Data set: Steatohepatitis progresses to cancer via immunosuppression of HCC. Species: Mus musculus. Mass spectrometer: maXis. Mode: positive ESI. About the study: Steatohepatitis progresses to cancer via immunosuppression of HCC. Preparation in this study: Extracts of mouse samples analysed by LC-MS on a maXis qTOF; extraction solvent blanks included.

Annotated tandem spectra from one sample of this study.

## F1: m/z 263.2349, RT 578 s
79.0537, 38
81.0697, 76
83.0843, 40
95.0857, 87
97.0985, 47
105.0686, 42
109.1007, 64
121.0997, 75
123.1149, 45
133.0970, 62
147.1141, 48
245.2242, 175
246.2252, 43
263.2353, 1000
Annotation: The ion is C18H31O+. Class: Fatty Acyls.
Annotated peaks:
79.0537 C6H7+
81.0697 C6H9+
83.0843 C6H11+
95.0857 C7H11+
105.0686 C8H9+
109.1007 C8H13+
121.0997 C9H13+
123.1149 C9H15+
147.1141 C11H15+
245.2242 C18H29+ (H2O lost)
263.2353 precursor

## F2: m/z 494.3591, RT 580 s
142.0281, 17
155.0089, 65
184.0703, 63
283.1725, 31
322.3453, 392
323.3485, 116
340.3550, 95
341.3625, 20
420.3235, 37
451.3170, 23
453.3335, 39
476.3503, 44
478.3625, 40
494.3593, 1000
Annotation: Tentative: LPE O-20:1 (C25H52NO6P, [M+H]+). Class: ether lysophosphatidylethanolamine.
Annotated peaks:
155.0089 C3H8O5P+
322.3453 C22H44N+
340.3550 C22H46NO+
420.3235 C22H47NO4P+ (C3H6O2 lost)
476.3503 C25H51NO5P+ (H2O lost)
494.3593 precursor

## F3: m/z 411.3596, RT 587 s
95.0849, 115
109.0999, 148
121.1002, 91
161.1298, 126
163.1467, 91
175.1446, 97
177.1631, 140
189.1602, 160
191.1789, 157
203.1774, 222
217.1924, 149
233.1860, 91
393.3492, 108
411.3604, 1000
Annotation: Ion C29H47O+, likely [M+H]+ of C29H46O; structure open. Class: Prenol lipids.
Candidates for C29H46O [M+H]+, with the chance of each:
CC1(C)CCC2CCC3(C)C(=CCC4C5(C)CCC(=O)C(C)(C)C5CCC43C)C2C1, p=29%
CC1CCC2(C)CCC3(C)C(=CCC4C5(C)CCC(=O)C(C)C5CCC43C)C2C1C, p=3%
other, p=68%
Annotated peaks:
95.0849 C7H11+
109.0999 C8H13+
121.1002 C9H13+
161.1298 C12H17+
163.1467 C12H19+
177.1631 C13H21+
189.1602 C14H21+
191.1789 C14H23+
203.1774 C15H23+
217.1924 C16H25+
233.1860 C16H25O+
393.3492 C29H45+ (H2O lost)
411.3604 precursor

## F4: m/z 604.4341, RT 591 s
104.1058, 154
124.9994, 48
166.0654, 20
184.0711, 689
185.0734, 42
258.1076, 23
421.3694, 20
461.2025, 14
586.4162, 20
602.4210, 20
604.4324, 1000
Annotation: LPC 24:2, C32H62NO7P, [M+H]+; lysophosphatidylcholine by its class-specific fragments. The chain is known only by its carbons and double bonds.
Annotated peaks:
104.1058 C5H14NO+
124.9994 C2H6O4P+
184.0711 C5H15NO4P+
604.4324 precursor

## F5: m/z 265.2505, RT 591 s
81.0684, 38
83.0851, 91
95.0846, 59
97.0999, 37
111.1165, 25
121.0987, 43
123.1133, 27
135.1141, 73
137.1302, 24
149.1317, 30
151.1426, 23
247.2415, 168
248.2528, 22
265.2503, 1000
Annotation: The ion is C18H33O+. Class: Fatty Acyls. Possibly formed in the source.
Annotated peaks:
81.0684 C6H9+
83.0851 C6H11+
95.0846 C7H11+
97.0999 C7H13+
111.1165 C8H15+
121.0987 C9H13+
135.1141 C10H15+
137.1302 C10H17+
149.1317 C11H17+
247.2415 C18H31+ (H2O lost)
265.2503 precursor

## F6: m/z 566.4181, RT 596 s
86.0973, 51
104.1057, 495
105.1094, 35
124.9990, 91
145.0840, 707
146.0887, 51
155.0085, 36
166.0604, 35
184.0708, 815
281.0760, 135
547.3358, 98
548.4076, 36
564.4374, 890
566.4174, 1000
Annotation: Lipid: LPC 21:0 (C29H60NO7P, [M+H]+). The spectrum gives chain length, not branching or attachment site.
Annotated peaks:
86.0973 C5H12N+
104.1057 C5H14NO+
124.9990 C2H6O4P+
145.0840 C7H13O3+
155.0085 C3H8O5P+
184.0708 C5H15NO4P+
548.4076 C29H59NO6P+ (H2O lost)
566.4174 precursor

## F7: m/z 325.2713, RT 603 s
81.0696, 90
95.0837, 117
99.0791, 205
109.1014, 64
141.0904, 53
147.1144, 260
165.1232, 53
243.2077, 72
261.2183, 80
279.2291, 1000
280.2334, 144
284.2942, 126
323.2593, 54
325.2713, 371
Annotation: The ion is C20H37O3+.
Annotated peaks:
81.0696 C6H9+
95.0837 C7H11+
99.0791 C6H11O+
109.1014 C8H13+
141.0904 C8H13O2+
147.1144 C11H15+
243.2077 C18H27+ (C2H10O3 lost)
261.2183 C18H29O+ (C2H8O2 lost)
279.2291 C18H31O2+ (C2H6O lost)
325.2713 precursor

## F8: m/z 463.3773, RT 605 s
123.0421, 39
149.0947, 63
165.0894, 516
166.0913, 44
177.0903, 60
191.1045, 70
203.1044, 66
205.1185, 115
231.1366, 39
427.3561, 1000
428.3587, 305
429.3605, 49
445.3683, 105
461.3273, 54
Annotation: The ion is C29H51O4+. Class: Prenol lipids.
Annotated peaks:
149.0947 C10H13O+
165.0894 C10H13O2+
177.0903 C11H13O2+
191.1045 C12H15O2+
203.1044 C13H15O2+
205.1185 C13H17O2+
427.3561 C29H47O2+ (2 H2O lost)
445.3683 C29H49O3+ (H2O lost)

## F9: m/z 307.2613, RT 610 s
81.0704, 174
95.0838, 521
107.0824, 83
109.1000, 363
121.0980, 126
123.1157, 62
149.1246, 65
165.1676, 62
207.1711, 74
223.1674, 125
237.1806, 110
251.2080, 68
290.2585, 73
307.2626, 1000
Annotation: The ion is C20H35O2+.
Candidates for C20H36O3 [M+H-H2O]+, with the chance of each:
CC(CCC1C(C)(O)CCC2C(C)(C)CCCC21C)CC(=O)O, p=19%
other, p=81%
Annotated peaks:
81.0704 C6H9+
95.0838 C7H11+
109.1000 C8H13+
123.1157 C9H15+
207.1711 C14H23O+
223.1674 C14H23O2+ (C6H12 lost)
237.1806 C15H25O2+ (C5H10 lost)
307.2626 precursor

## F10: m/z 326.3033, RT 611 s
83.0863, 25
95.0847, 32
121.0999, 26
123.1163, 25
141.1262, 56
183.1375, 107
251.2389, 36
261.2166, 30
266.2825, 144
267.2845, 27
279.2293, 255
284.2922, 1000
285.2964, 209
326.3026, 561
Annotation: The ion is C20H40NO2+.
Annotated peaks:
141.1262 C9H17O+
183.1375 C11H19O2+
266.2825 C18H36N+ (C2H4O2 lost)
284.2922 C18H38NO+ (C2H2O lost)
326.3026 precursor

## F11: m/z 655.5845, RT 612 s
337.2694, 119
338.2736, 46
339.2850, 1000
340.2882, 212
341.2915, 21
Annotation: The ion is C38H80NaO6+.

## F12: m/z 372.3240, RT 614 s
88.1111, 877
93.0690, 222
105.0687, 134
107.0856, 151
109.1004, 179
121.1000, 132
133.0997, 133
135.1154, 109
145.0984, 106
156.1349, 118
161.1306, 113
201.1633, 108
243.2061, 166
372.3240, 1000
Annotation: Tentative: *NCCCCC with * = one 20:5 acyl chain (C25H41NO, [M+H]+). Double-bond position and branching are not determined.
Annotated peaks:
88.1111 C5H14N+
93.0690 C7H9+
105.0687 C8H9+
107.0856 C8H11+
109.1004 C8H13+
121.1000 C9H13+
133.0997 C10H13+
135.1154 C10H15+
145.0984 C11H13+
161.1306 C12H17+
201.1633 C15H21+
243.2061 C18H27+
372.3240 precursor

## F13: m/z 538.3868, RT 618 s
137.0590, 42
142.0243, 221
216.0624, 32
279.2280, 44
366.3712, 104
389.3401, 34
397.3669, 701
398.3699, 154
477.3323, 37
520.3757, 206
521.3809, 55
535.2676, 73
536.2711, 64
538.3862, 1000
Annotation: [M+H]+ of LPE 22:0, C27H56NO7P (rule-based lipid annotation). The spectrum gives chain length, not branching or attachment site.
Annotated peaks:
137.0590 C8H9O2+
142.0243 C2H9NO4P+
279.2280 C18H31O2+
366.3712 C24H48NO+
389.3401 C26H45O2+
397.3669 C25H49O3+
477.3323 C25H50O6P+ (C2H7NO lost)
520.3757 C27H55NO6P+ (H2O lost)
538.3862 precursor

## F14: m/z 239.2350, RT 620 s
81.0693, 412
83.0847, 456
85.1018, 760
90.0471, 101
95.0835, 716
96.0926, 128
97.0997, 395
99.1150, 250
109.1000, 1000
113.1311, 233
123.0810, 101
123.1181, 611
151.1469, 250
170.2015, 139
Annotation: The ion is C16H31O+. Class: Fatty Acyls.
Annotated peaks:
81.0693 C6H9+
83.0847 C6H11+
85.1018 C6H13+
95.0835 C7H11+
97.0997 C7H13+
99.1150 C7H15+
109.1000 C8H13+
113.1311 C8H17+
151.1469 C11H19+ (C5H12O lost)

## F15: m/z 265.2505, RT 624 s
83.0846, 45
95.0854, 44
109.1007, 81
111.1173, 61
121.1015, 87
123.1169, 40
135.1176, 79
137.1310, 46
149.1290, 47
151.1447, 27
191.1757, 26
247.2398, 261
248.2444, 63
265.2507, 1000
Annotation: The ion is C18H33O+.
Annotated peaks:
83.0846 C6H11+
95.0854 C7H11+
109.1007 C8H13+
111.1173 C8H15+
121.1015 C9H13+
123.1169 C9H15+
137.1310 C10H17+
247.2398 C18H31+ (H2O lost)
265.2507 precursor

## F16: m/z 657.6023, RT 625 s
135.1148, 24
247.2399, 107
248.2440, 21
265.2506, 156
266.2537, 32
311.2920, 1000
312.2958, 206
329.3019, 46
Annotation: The ion is C40H81O6+.
Annotated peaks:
247.2399 C18H31+
265.2506 C18H33O+
311.2920 C20H39O2+
329.3019 C20H41O3+

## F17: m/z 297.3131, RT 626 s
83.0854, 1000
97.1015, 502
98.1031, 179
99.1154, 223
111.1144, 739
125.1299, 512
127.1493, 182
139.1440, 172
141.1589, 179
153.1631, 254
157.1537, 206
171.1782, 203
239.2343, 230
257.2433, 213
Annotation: The ion is C20H41O+.
Candidates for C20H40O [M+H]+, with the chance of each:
phytol, CC(=CCO)CCCC(C)CCCC(C)CCCC(C)C, p=26%
other, p=74%
Annotated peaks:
83.0854 C6H11+
97.1015 C7H13+
99.1154 C7H15+
111.1144 C8H15+
125.1299 C9H17+
153.1631 C11H21+
239.2343 C16H31O+ (C4H10 lost)

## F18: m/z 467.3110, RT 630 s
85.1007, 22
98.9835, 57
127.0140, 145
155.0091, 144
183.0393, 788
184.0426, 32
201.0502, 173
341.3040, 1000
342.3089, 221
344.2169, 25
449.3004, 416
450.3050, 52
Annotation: Ion C23H48O7P+, likely [M+H]+ of C23H47O7P; structure open. Class: Glycerophospholipids.
Candidates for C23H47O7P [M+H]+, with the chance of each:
CCCCCCCCCCCCCCCCCC(=O)OCC(O)COP(=O)(O)OCC (in silico), p=15%
CCCCCCCCCCCCCCCCCC(=O)OCC(O)COP(=O)(OC)OC (in silico), p=6%
other, p=79%
Annotated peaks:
98.9835 H4O4P+
127.0140 C2H8O4P+
155.0091 C3H8O5P+
183.0393 C5H12O5P+
201.0502 C5H14O6P+
341.3040 C21H41O3+
449.3004 C23H46O6P+ (H2O lost)

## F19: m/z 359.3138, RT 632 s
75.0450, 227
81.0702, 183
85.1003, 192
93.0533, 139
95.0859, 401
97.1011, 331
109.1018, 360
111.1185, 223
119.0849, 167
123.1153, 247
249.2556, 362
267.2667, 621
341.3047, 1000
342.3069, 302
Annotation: The ion is C21H43O4+.
Annotated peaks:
75.0450 C3H7O2+
81.0702 C6H9+
85.1003 C6H13+
93.0533 C3H9O3+
95.0859 C7H11+
97.1011 C7H13+
109.1018 C8H13+
119.0849 C9H11+
123.1153 C9H15+
249.2556 C18H33+
267.2667 C18H35O+ (C3H8O3 lost)
341.3047 C21H41O3+ (H2O lost)

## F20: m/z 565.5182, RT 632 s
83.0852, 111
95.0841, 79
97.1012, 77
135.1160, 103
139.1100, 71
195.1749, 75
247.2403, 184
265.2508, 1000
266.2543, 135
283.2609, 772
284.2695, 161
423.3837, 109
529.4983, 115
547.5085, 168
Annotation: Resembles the [M+H]+ spectrum of DG 36:2 (m/z 621.5453); the precursor differs by -C3H4O. So [M+H]+ of C36H68O4. The link is tentative.
Annotated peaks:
83.0852 C6H11+
95.0841 C7H11+
97.1012 C7H13+
135.1160 C10H15+
139.1100 C9H15O+
195.1749 C13H23O+
247.2403 C18H31+
265.2508 C18H33O+
283.2609 C18H35O2+
529.4983 C36H65O2+ (2 H2O lost)
547.5085 C36H67O3+ (H2O lost)

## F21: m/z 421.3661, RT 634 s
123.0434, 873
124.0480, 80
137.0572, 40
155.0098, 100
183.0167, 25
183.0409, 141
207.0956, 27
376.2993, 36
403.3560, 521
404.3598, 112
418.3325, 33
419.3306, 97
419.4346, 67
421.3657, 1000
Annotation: Ion C27H49O3+, likely [M+H]+ of C27H48O3; structure open.
Annotated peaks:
123.0434 C7H7O2+
137.0572 C8H9O2+
403.3560 C27H47O2+ (H2O lost)
421.3657 precursor

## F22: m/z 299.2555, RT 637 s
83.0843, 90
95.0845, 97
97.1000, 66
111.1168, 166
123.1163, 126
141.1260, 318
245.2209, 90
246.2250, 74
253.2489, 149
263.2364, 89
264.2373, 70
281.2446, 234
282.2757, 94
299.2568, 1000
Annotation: The ion is C18H35O3+.
Annotated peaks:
83.0843 C6H11+
95.0845 C7H11+
97.1000 C7H13+
111.1168 C8H15+
123.1163 C9H15+
141.1260 C9H17O+
253.2489 C17H33O+ (CH2O2 lost)
263.2364 C18H31O+ (2 H2O lost)
281.2446 C18H33O2+ (H2O lost)
299.2568 precursor

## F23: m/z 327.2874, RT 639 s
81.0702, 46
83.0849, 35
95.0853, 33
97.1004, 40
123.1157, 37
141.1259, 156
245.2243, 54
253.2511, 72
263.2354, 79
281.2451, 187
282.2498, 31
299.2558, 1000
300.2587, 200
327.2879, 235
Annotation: Ion C20H39O3+, likely [M+H]+ of C20H38O3; structure open. Class: Fatty Acyls.
Candidates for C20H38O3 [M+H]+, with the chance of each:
ethyl 10-oxooctadecanoate, CCCCCCCCC(=O)CCCCCCCCC(=O)OCC, p=25%
other, p=75%
Annotated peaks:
81.0702 C6H9+
141.1259 C9H17O+
245.2243 C18H29+ (C2H10O3 lost)
253.2511 C17H33O+ (C3H6O2 lost)
263.2354 C18H31O+ (C2H8O2 lost)
281.2451 C18H33O2+ (C2H6O lost)
299.2558 C18H35O3+ (C2H4 lost)
327.2879 precursor

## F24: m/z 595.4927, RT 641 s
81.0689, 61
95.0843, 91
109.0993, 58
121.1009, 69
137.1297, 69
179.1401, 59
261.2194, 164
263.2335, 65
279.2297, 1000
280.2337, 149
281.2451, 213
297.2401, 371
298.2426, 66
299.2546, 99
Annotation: Ion C36H67O6+, likely [M+H]+ of C36H66O6; structure open.
Candidates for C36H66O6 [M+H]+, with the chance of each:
CCCCCCC(O)CC1OC1CCCCCCCC(=O)OC(CC=CCCCCCCCC(=O)O)CCCCCC, p=7%
other, p=93%
Annotated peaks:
81.0689 C6H9+
95.0843 C7H11+
109.0993 C8H13+
121.1009 C9H13+
137.1297 C10H17+
179.1401 C12H19O+
261.2194 C18H29O+
263.2335 C18H31O+
279.2297 C18H31O2+
281.2451 C18H33O2+
297.2401 C18H33O3+
299.2546 C18H35O3+

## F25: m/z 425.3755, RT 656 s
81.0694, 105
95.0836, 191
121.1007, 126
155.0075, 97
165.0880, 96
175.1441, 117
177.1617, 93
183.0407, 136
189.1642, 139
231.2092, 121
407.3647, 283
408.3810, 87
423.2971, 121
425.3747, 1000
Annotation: The ion is C30H49O+.
Candidates, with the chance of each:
Lupenone, C=C(C)C1CCC2(C)CCC3(C)C(CCC4C5(C)CCC(=O)C(C)(C)C5CCC43C)C12 as [M+H]+, p=7%
Faradiol, CC1=CCC2(C)C(O)CC3(C)C(CCC4C5(C)CCC(O)C(C)(C)C5CCC43C)C2C1C as [M+H-H2O]+, p=4%
other, p=89%
Annotated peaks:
81.0694 C6H9+
95.0836 C7H11+
121.1007 C9H13+
177.1617 C13H21+
189.1642 C14H21+
231.2092 C17H27+
407.3647 C30H47+ (H2O lost)
425.3747 precursor

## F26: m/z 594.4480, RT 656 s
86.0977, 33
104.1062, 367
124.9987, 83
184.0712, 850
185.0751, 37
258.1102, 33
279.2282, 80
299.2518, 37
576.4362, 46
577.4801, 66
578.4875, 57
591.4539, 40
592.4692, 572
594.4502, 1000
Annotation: [M+H]+ of LPC 23:0, C31H64NO7P (rule-based lipid annotation). Branching and the place of the chain on the backbone are not determined.
Annotated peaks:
104.1062 C5H14NO+
124.9987 C2H6O4P+
184.0712 C5H15NO4P+
279.2282 C18H31O2+
576.4362 C31H63NO6P+ (H2O lost)
594.4502 precursor

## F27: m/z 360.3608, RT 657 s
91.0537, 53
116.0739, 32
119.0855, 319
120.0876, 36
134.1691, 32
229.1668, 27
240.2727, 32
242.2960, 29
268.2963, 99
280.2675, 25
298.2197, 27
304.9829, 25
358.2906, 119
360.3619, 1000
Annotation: The ion is C25H46N+. Class: Benzene and substituted derivatives.
Annotated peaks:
91.0537 C7H7+
119.0855 C9H11+
268.2963 C18H38N+ (C7H8 lost)
360.3619 precursor

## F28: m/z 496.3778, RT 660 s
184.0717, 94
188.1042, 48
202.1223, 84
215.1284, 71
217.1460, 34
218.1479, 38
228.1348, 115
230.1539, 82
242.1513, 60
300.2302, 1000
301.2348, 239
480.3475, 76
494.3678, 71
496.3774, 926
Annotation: The ion is C32H50NO3+.
Annotated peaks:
188.1042 C12H14NO+
202.1223 C13H16NO+
228.1348 C15H18NO+
230.1539 C15H20NO+
242.1513 C16H20NO+
300.2302 C20H30NO+
480.3475 C31H46NO3+ (CH4 lost)
496.3774 precursor

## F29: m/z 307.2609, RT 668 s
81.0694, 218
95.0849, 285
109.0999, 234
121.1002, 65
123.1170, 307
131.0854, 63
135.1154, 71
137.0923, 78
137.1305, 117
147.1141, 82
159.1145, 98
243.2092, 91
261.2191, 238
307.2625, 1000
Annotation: [M+H]+ of C20H34O2. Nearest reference: FA 18:3 ethyl ester; the fit is partial. The chain is known only by its carbons and double bonds. (fatty acid ester).
Annotated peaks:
81.0694 C6H9+
95.0849 C7H11+
109.0999 C8H13+
121.1002 C9H13+
123.1170 C9H15+
131.0854 C10H11+
135.1154 C10H15+
137.1305 C10H17+
147.1141 C11H15+
159.1145 C12H15+
243.2092 C18H27+ (C2H8O2 lost)
261.2191 C18H29O+ (C2H6O lost)
307.2625 precursor

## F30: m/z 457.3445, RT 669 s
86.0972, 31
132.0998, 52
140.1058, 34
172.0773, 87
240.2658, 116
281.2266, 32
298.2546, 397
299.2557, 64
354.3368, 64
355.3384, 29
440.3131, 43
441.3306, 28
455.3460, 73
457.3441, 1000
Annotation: Ion C25H49N2O3S+, likely [M+H]+ of C25H48N2O3S; structure open. Class: Carboxylic acids and derivatives.
Annotated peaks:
86.0972 C5H12N+
132.0998 C6H14NO2+
140.1058 C8H14NO+
172.0773 C8H14NOS+
240.2658 C16H34N+
281.2266 C18H33S+
298.2546 C18H36NS+
354.3368 C22H44NO2+
440.3131 C25H46NO3S+ (NH3 lost)
457.3441 precursor

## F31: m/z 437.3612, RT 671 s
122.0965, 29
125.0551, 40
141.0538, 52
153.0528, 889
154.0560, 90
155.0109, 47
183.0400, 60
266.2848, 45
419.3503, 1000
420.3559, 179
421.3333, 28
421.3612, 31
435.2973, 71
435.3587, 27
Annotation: Ion C27H49O4+, likely [M+H]+ of C27H48O4; structure open.
Annotated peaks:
141.0538 C7H9O3+
153.0528 C8H9O3+
419.3503 C27H47O3+ (H2O lost)

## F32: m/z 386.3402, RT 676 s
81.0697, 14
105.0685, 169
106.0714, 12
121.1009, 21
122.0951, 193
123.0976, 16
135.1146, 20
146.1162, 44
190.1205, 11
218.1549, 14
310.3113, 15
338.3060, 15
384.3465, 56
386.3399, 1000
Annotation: Ion C26H44NO+, likely [M+H]+ of C26H43NO; structure open. Class: Fatty Acyls.
Annotated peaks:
81.0697 C6H9+
105.0685 C8H9+
121.1009 C9H13+
122.0951 C8H12N+
135.1146 C10H15+
190.1205 C12H16NO+
386.3399 precursor

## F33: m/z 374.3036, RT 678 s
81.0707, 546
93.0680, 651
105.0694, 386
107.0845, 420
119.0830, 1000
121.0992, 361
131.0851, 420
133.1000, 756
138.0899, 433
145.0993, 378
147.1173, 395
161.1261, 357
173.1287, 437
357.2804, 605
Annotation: The ion is C24H40NO2+.
Annotated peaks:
81.0707 C6H9+
93.0680 C7H9+
105.0694 C8H9+
107.0845 C8H11+
119.0830 C9H11+
121.0992 C9H13+
131.0851 C10H11+
133.1000 C10H13+
138.0899 C8H12NO+
145.0993 C11H13+
147.1173 C11H15+
